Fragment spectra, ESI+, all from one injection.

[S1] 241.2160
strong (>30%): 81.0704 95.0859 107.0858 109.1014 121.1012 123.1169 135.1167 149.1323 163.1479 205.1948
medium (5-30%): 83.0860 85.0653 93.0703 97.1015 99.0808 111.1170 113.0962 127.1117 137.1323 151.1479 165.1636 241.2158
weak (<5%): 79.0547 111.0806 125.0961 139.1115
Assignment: Likely formula C15H28O2 ([M+H]+, ion C15H29O2+). RT 608 s.
Assigned peaks: 81.0704 C6H9+; 83.0860 C6H11+; 85.0653 C5H9O+; 93.0703 C7H9+; 95.0859 C7H11+; 97.1015 C7H13+; 99.0808 C6H11O+; 107.0858 C8H11+; 109.1014 C8H13+; 111.1170 C8H15+; 113.0962 C7H13O+; 127.1117 C8H15O+; 137.1323 C10H17+; 139.1115 C9H15O+; 151.1479 C11H19+; 163.1479 C12H19+; 165.1636 C12H21+; 205.1948 C15H25+; 241.2158 C15H29O2+ (precursor)

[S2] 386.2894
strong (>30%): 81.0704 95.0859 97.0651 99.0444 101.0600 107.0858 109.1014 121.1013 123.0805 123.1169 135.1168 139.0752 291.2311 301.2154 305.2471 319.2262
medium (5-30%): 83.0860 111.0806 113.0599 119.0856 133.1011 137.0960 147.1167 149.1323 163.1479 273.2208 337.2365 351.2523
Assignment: Likely formula C21H36O5 ([M+NH4]+, ion C21H40NO5+). RT 608 s.
Assigned peaks: 81.0704 C6H9+; 83.0860 C6H11+; 95.0859 C7H11+; 97.0651 C6H9O+; 99.0444 C5H7O2+; 101.0600 C5H9O2+; 107.0858 C8H11+; 109.1014 C8H13+; 111.0806 C7H11O+; 113.0599 C6H9O2+; 119.0856 C9H11+; 139.0752 C8H11O2+; 147.1167 C11H15+; 149.1323 C11H17+; 163.1479 C12H19+; 273.2208 C19H29O+; 291.2311 C19H31O2+; 301.2154 C20H29O2+; 305.2471 C20H33O2+; 319.2262 C20H31O3+; 351.2523 C21H35O4+

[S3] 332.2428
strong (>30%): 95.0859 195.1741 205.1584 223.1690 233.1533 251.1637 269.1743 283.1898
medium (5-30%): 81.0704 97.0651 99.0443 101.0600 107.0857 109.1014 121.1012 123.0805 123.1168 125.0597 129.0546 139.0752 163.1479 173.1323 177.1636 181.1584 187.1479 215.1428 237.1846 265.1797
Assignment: Composition C17H34NO5+; not identified further. RT 609 s.
Assigned peaks: 81.0704 C6H9+; 95.0859 C7H11+; 97.0651 C6H9O+; 99.0443 C5H7O2+; 101.0600 C5H9O2+; 107.0857 C8H11+; 109.1014 C8H13+; 125.0597 C7H9O2+; 129.0546 C6H9O3+; 139.0752 C8H11O2+; 163.1479 C12H19+; 173.1323 C13H17+; 177.1636 C13H21+; 181.1584 C12H21O+; 187.1479 C14H19+; 195.1741 C13H23O+; 205.1584 C14H21O+; 215.1428 C15H19O+; 223.1690 C14H23O2+; 233.1533 C15H21O2+; 237.1846 C15H25O2+; 251.1637 C15H23O3+; 265.1797 C16H25O3+; 269.1743 C15H25O4+; 283.1898 C16H27O4+

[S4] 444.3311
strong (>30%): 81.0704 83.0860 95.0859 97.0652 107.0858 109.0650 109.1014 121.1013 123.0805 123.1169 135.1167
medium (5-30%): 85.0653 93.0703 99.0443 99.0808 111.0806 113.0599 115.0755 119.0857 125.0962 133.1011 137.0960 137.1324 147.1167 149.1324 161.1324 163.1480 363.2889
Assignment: Likely formula C24H42O6 ([M+NH4]+, ion C24H46NO6+). RT 609 s.
Assigned peaks: 81.0704 C6H9+; 83.0860 C6H11+; 85.0653 C5H9O+; 93.0703 C7H9+; 95.0859 C7H11+; 97.0652 C6H9O+; 99.0443 C5H7O2+; 99.0808 C6H11O+; 107.0858 C8H11+; 109.0650 C7H9O+; 109.1014 C8H13+; 111.0806 C7H11O+; 113.0599 C6H9O2+; 115.0755 C6H11O2+; 119.0857 C9H11+; 137.1324 C10H17+; 147.1167 C11H15+; 149.1324 C11H17+; 161.1324 C12H17+; 163.1480 C12H19+; 363.2889 C23H39O3+

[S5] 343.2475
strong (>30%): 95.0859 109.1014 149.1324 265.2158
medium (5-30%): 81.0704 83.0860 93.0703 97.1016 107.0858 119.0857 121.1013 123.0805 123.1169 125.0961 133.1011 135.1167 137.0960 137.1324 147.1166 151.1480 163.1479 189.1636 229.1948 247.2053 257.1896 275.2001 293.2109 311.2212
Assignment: Likely formula C19H34O5 ([M+H]+, ion C19H35O5+). RT 610 s.
Assigned peaks: 81.0704 C6H9+; 83.0860 C6H11+; 93.0703 C7H9+; 95.0859 C7H11+; 97.1016 C7H13+; 107.0858 C8H11+; 109.1014 C8H13+; 119.0857 C9H11+; 137.1324 C10H17+; 147.1166 C11H15+; 149.1324 C11H17+; 151.1480 C11H19+; 163.1479 C12H19+; 229.1948 C17H25+; 247.2053 C17H27O+; 257.1896 C18H25O+; 265.2158 C17H29O2+; 275.2001 C18H27O2+; 293.2109 C18H29O3+; 311.2212 C18H31O4+

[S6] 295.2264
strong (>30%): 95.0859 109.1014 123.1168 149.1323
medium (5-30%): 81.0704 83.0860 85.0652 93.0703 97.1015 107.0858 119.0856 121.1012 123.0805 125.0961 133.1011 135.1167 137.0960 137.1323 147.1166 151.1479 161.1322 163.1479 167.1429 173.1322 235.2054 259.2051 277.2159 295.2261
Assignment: Composition C18H31O3+; not identified further. RT 610 s.
Assigned peaks: 81.0704 C6H9+; 83.0860 C6H11+; 85.0652 C5H9O+; 93.0703 C7H9+; 95.0859 C7H11+; 97.1015 C7H13+; 107.0858 C8H11+; 109.1014 C8H13+; 119.0856 C9H11+; 137.1323 C10H17+; 147.1166 C11H15+; 149.1323 C11H17+; 151.1479 C11H19+; 161.1322 C12H17+; 163.1479 C12H19+; 167.1429 C11H19O+; 235.2054 C16H27O+; 259.2051 C18H27O+; 277.2159 C18H29O2+; 295.2261 C18H31O3+ (precursor)

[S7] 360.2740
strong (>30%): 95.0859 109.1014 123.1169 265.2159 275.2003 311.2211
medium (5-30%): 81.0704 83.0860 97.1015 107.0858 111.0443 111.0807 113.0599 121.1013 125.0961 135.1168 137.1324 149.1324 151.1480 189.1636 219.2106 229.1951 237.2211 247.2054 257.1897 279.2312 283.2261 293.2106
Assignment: Composition C19H38NO5+; not identified further. RT 611 s.
Assigned peaks: 81.0704 C6H9+; 83.0860 C6H11+; 95.0859 C7H11+; 97.1015 C7H13+; 107.0858 C8H11+; 109.1014 C8H13+; 111.0443 C6H7O2+; 111.0807 C7H11O+; 113.0599 C6H9O2+; 137.1324 C10H17+; 149.1324 C11H17+; 151.1480 C11H19+; 189.1636 C14H21+; 219.2106 C16H27+; 229.1951 C17H25+; 237.2211 C16H29O+; 247.2054 C17H27O+; 257.1897 C18H25O+; 265.2159 C17H29O2+; 275.2003 C18H27O2+; 279.2312 C18H31O2+; 283.2261 C17H31O3+; 293.2106 C18H29O3+; 311.2211 C18H31O4+

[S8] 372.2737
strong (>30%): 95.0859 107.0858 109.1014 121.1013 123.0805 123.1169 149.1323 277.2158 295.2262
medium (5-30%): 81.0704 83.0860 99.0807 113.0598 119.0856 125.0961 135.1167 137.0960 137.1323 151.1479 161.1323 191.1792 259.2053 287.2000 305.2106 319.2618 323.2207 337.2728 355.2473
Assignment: Composition C20H38NO5+; not identified further. RT 611 s.
Assigned peaks: 81.0704 C6H9+; 83.0860 C6H11+; 95.0859 C7H11+; 99.0807 C6H11O+; 107.0858 C8H11+; 109.1014 C8H13+; 113.0598 C6H9O2+; 119.0856 C9H11+; 137.1323 C10H17+; 149.1323 C11H17+; 151.1479 C11H19+; 161.1323 C12H17+; 191.1792 C14H23+; 259.2053 C18H27O+; 277.2158 C18H29O2+; 287.2000 C19H27O2+; 295.2262 C18H31O3+; 305.2106 C19H29O3+; 355.2473 C20H35O5+

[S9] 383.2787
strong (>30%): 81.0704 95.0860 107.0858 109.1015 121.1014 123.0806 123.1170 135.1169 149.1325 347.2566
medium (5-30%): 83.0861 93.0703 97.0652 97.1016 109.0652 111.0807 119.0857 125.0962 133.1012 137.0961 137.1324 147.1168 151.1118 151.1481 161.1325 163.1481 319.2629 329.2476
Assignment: Likely formula C22H38O5 ([M+H]+, ion C22H39O5+). RT 612 s.
Assigned peaks: 81.0704 C6H9+; 83.0861 C6H11+; 93.0703 C7H9+; 95.0860 C7H11+; 97.0652 C6H9O+; 97.1016 C7H13+; 107.0858 C8H11+; 109.0652 C7H9O+; 109.1015 C8H13+; 111.0807 C7H11O+; 119.0857 C9H11+; 137.1324 C10H17+; 147.1168 C11H15+; 149.1325 C11H17+; 151.1118 C10H15O+; 151.1481 C11H19+; 161.1325 C12H17+; 163.1481 C12H19+; 319.2629 C21H35O2+; 329.2476 C22H33O2+

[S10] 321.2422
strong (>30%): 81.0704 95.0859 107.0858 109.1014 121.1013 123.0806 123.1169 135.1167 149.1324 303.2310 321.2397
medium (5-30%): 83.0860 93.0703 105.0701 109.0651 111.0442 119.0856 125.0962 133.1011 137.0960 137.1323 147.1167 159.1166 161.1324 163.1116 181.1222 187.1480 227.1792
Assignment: Composition C20H33O3+; not identified further. RT 612 s.
Assigned peaks: 81.0704 C6H9+; 83.0860 C6H11+; 93.0703 C7H9+; 95.0859 C7H11+; 105.0701 C8H9+; 107.0858 C8H11+; 109.0651 C7H9O+; 109.1014 C8H13+; 111.0442 C6H7O2+; 119.0856 C9H11+; 137.1323 C10H17+; 147.1167 C11H15+; 149.1324 C11H17+; 159.1166 C12H15+; 161.1324 C12H17+; 163.1116 C11H15O+; 181.1222 C11H17O2+; 187.1480 C14H19+; 227.1792 C17H23+; 321.2397 C20H33O3+ (precursor)

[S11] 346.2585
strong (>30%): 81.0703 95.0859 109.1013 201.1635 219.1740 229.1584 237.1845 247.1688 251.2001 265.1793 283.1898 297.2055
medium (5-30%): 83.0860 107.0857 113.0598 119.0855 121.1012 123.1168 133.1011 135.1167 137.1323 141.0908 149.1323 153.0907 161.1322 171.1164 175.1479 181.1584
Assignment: Likely formula C18H32O5 ([M+NH4]+, ion C18H36NO5+). RT 613 s.
Assigned peaks: 81.0703 C6H9+; 83.0860 C6H11+; 95.0859 C7H11+; 107.0857 C8H11+; 109.1013 C8H13+; 113.0598 C6H9O2+; 119.0855 C9H11+; 137.1323 C10H17+; 141.0908 C8H13O2+; 149.1323 C11H17+; 153.0907 C9H13O2+; 161.1322 C12H17+; 171.1164 C13H15+; 175.1479 C13H19+; 181.1584 C12H21O+; 201.1635 C15H21+; 219.1740 C15H23O+; 229.1584 C16H21O+; 237.1845 C15H25O2+; 247.1688 C16H23O2+; 251.2001 C16H27O2+; 265.1793 C16H25O3+; 283.1898 C16H27O4+; 297.2055 C17H29O4+

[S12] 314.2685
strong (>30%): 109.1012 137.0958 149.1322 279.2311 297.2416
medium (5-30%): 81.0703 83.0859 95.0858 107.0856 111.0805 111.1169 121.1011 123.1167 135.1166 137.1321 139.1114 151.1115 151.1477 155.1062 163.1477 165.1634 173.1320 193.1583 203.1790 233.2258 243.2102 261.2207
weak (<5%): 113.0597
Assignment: Likely formula C18H32O3 ([M+NH4]+, ion C18H36NO3+). RT 613 s.
Assigned peaks: 81.0703 C6H9+; 83.0859 C6H11+; 95.0858 C7H11+; 107.0856 C8H11+; 109.1012 C8H13+; 111.0805 C7H11O+; 111.1169 C8H15+; 113.0597 C6H9O2+; 137.1321 C10H17+; 139.1114 C9H15O+; 149.1322 C11H17+; 151.1115 C10H15O+; 151.1477 C11H19+; 155.1062 C9H15O2+; 163.1477 C12H19+; 165.1634 C12H21+; 203.1790 C15H23+; 233.2258 C17H29+; 243.2102 C18H27+; 261.2207 C18H29O+; 279.2311 C18H31O2+

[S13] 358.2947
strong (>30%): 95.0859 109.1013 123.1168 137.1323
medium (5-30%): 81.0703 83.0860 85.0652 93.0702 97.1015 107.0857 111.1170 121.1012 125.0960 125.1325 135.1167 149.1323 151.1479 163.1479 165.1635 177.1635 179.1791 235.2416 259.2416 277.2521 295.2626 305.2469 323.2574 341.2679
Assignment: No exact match. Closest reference: Neodihydroprotolichesterinic acid, CC1C(=O)OC(CCCCCCCCCC(C)(C)C)C1C(=O)O ([M+NH4]+ 344.2795), shifted by +14.0157 (+CH2). Formula C20H36O4, [M+NH4]+. Treat the relationship as a lead only. RT 614 s.
Assigned peaks: 81.0703 C6H9+; 83.0860 C6H11+; 93.0702 C7H9+; 95.0859 C7H11+; 97.1015 C7H13+; 107.0857 C8H11+; 109.1013 C8H13+; 111.1170 C8H15+; 125.1325 C9H17+; 137.1323 C10H17+; 149.1323 C11H17+; 151.1479 C11H19+; 163.1479 C12H19+; 165.1635 C12H21+; 177.1635 C13H21+; 259.2416 C19H31+; 277.2521 C19H33O+; 295.2626 C19H35O2+; 305.2469 C20H33O2+; 323.2574 C20H35O3+; 341.2679 C20H37O4+

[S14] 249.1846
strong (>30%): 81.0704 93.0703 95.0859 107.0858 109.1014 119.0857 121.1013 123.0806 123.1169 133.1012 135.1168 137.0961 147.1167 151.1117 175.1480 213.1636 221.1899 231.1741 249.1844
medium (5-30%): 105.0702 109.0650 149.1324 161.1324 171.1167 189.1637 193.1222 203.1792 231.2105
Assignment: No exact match. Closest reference: 5-hydroxyculmorin, CC1(C)C(O)CCC2(C)C3C(O)CC2(C)C(O)C31 ([M+H-H2O]+ 237.1849), shifted by +12.0000 (+C). That gives C16H25O2+. The formula is firmer than the structure. RT 614 s.
Assigned peaks: 81.0704 C6H9+; 93.0703 C7H9+; 95.0859 C7H11+; 105.0702 C8H9+; 107.0858 C8H11+; 109.0650 C7H9O+; 109.1014 C8H13+; 119.0857 C9H11+; 147.1167 C11H15+; 149.1324 C11H17+; 161.1324 C12H17+; 171.1167 C13H15+; 175.1480 C13H19+; 189.1637 C14H21+; 203.1792 C15H23+; 213.1636 C16H21+; 231.1741 C16H23O+; 249.1844 C16H25O2+ (precursor)

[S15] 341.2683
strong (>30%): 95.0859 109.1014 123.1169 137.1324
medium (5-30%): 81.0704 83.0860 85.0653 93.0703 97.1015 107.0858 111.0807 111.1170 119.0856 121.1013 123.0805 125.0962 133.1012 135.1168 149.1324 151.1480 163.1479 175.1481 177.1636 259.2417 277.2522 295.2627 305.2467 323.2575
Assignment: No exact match. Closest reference: FA 20:2 ([M+H]+ 309.2788), shifted by +31.9898 (+O2). Likely C20H36O4, observed as [M+H]+. The scaffold is a hypothesis. May be an in-source fragment of S13. RT 615 s.
Assigned peaks: 81.0704 C6H9+; 83.0860 C6H11+; 85.0653 C5H9O+; 93.0703 C7H9+; 95.0859 C7H11+; 97.1015 C7H13+; 107.0858 C8H11+; 109.1014 C8H13+; 111.0807 C7H11O+; 111.1170 C8H15+; 119.0856 C9H11+; 137.1324 C10H17+; 149.1324 C11H17+; 151.1480 C11H19+; 163.1479 C12H19+; 175.1481 C13H19+; 177.1636 C13H21+; 323.2575 C20H35O3+

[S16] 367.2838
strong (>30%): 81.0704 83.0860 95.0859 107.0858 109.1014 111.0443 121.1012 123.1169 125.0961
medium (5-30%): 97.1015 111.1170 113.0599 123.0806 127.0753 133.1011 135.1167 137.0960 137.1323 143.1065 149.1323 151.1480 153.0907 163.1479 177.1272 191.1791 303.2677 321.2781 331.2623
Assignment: Composition C22H39O4+; not identified further. RT 615 s.
Assigned peaks: 81.0704 C6H9+; 83.0860 C6H11+; 95.0859 C7H11+; 97.1015 C7H13+; 107.0858 C8H11+; 109.1014 C8H13+; 111.0443 C6H7O2+; 111.1170 C8H15+; 113.0599 C6H9O2+; 127.0753 C7H11O2+; 137.1323 C10H17+; 143.1065 C8H15O2+; 149.1323 C11H17+; 151.1480 C11H19+; 153.0907 C9H13O2+; 163.1479 C12H19+; 177.1272 C12H17O+; 191.1791 C14H23+; 303.2677 C21H35O+; 321.2781 C21H37O2+

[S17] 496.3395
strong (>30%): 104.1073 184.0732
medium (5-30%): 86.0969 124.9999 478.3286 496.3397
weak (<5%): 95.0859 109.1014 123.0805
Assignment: [M+H]+ of LPC 16:0, C24H50NO7P (rule-based lipid annotation). RT 616 s.
Assigned peaks: 86.0969 C5H12N+; 104.1073 C5H14NO+; 109.1014 C8H13+; 124.9999 C2H6O4P+; 184.0732 C5H15NO4P+; 478.3286 C24H49NO6P+; 496.3397 C24H51NO7P+ (precursor)

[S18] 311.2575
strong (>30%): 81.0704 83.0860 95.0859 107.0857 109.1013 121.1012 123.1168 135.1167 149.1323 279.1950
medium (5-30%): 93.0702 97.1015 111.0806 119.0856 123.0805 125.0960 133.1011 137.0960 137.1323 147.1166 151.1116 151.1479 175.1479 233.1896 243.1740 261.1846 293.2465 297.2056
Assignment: Composition C19H35O3+; not identified further. RT 616 s.
Assigned peaks: 81.0704 C6H9+; 83.0860 C6H11+; 93.0702 C7H9+; 95.0859 C7H11+; 97.1015 C7H13+; 107.0857 C8H11+; 109.1013 C8H13+; 111.0806 C7H11O+; 119.0856 C9H11+; 137.1323 C10H17+; 147.1166 C11H15+; 149.1323 C11H17+; 151.1116 C10H15O+; 151.1479 C11H19+; 233.1896 C16H25O+

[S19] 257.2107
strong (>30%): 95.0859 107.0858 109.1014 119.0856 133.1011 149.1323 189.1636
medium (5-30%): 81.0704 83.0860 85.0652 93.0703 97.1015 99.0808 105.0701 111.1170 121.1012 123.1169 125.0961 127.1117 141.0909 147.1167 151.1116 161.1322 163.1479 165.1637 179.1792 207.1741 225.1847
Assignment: Likely formula C15H28O3 ([M+H]+, ion C15H29O3+). RT 616 s.
Assigned peaks: 81.0704 C6H9+; 83.0860 C6H11+; 85.0652 C5H9O+; 93.0703 C7H9+; 95.0859 C7H11+; 97.1015 C7H13+; 99.0808 C6H11O+; 105.0701 C8H9+; 107.0858 C8H11+; 109.1014 C8H13+; 111.1170 C8H15+; 119.0856 C9H11+; 127.1117 C8H15O+; 141.0909 C8H13O2+; 161.1322 C12H17+; 163.1479 C12H19+; 165.1637 C12H21+; 179.1792 C13H23+; 189.1636 C14H21+; 207.1741 C14H23O+; 225.1847 C14H25O2+

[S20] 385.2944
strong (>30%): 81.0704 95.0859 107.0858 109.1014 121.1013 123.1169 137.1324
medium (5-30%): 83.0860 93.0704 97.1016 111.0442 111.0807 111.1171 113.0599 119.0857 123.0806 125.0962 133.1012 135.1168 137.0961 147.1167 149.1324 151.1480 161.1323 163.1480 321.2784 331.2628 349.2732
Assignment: Likely formula C22H40O5 ([M+H]+, ion C22H41O5+). RT 617 s.
Assigned peaks: 81.0704 C6H9+; 83.0860 C6H11+; 93.0704 C7H9+; 95.0859 C7H11+; 97.1016 C7H13+; 107.0858 C8H11+; 109.1014 C8H13+; 111.0442 C6H7O2+; 111.0807 C7H11O+; 111.1171 C8H15+; 113.0599 C6H9O2+; 119.0857 C9H11+; 137.1324 C10H17+; 147.1167 C11H15+; 149.1324 C11H17+; 151.1480 C11H19+; 161.1323 C12H17+; 163.1480 C12H19+; 321.2784 C21H37O2+; 331.2628 C22H35O2+; 349.2732 C22H37O3+

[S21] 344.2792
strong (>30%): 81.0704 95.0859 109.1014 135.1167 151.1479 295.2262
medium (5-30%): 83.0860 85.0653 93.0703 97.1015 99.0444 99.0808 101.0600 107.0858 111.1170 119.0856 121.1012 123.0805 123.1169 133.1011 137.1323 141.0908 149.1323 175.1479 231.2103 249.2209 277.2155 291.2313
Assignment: Composition C19H38NO4+; not identified further. RT 618 s.
Assigned peaks: 81.0704 C6H9+; 83.0860 C6H11+; 85.0653 C5H9O+; 93.0703 C7H9+; 95.0859 C7H11+; 97.1015 C7H13+; 99.0444 C5H7O2+; 99.0808 C6H11O+; 101.0600 C5H9O2+; 107.0858 C8H11+; 109.1014 C8H13+; 111.1170 C8H15+; 119.0856 C9H11+; 137.1323 C10H17+; 141.0908 C8H13O2+; 149.1323 C11H17+; 151.1479 C11H19+; 175.1479 C13H19+; 231.2103 C17H27+; 249.2209 C17H29O+; 277.2155 C18H29O2+; 291.2313 C19H31O2+; 295.2262 C18H31O3+

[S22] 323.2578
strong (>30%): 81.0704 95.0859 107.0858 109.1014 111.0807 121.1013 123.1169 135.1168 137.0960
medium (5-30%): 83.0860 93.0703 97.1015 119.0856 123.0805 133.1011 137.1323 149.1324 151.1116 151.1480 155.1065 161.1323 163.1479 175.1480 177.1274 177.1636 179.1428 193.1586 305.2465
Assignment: Composition C20H35O3+; not identified further. RT 618 s.
Assigned peaks: 81.0704 C6H9+; 83.0860 C6H11+; 93.0703 C7H9+; 95.0859 C7H11+; 97.1015 C7H13+; 107.0858 C8H11+; 109.1014 C8H13+; 111.0807 C7H11O+; 119.0856 C9H11+; 137.1323 C10H17+; 149.1324 C11H17+; 151.1116 C10H15O+; 151.1480 C11H19+; 155.1065 C9H15O2+; 161.1323 C12H17+; 163.1479 C12H19+; 175.1480 C13H19+; 177.1274 C12H17O+; 177.1636 C13H21+; 179.1428 C12H19O+; 193.1586 C13H21O+

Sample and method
Source given for the study: environmental samples
Instrument: Q Exactive
Extract: solid-phase extraction, PPL cartridge
Material: seawater dissolved organic matter
Setting: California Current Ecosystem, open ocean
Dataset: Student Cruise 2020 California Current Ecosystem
Keywords: DOM, Ocean, CCE
